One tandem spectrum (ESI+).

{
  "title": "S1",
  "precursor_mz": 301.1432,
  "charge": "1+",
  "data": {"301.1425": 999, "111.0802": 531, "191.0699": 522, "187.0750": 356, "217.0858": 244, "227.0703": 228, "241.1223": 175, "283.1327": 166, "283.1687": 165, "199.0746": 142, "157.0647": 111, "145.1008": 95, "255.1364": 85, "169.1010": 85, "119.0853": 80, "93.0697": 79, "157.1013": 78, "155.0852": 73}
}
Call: Ion formula C18H21O4+; adduct and structure open. Observed at 7.0 min.
Annotated peaks: 93.0697 C7H9+; 111.0802 C7H11O+; 119.0853 C9H11+; 145.1008 C11H13+; 155.0852 C12H11+; 157.0647 C11H9O+; 157.1013 C12H13+; 169.1010 C13H13+; 187.0750 C12H11O2+; 191.0699 C11H11O3+; 199.0746 C13H11O2+; 217.0858 C13H13O3+; 227.0703 C14H11O3+; 241.1223 C16H17O2+; 283.1327 C18H19O3+; 301.1425 C18H21O4+ precursor

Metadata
Source given for the study: environmental samples
MS platform: Q Exactive
Preparation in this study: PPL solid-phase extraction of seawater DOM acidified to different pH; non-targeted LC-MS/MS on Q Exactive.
This injection: material: seawater dissolved organic matter; setting: coastal pier, seawater; treatment: sample pH 4 before extraction; extract: PPL solid-phase extraction at pH 4
Study: Non-targted LC-MS/MS of SIO Pier DOM samples pH-opti
Accession: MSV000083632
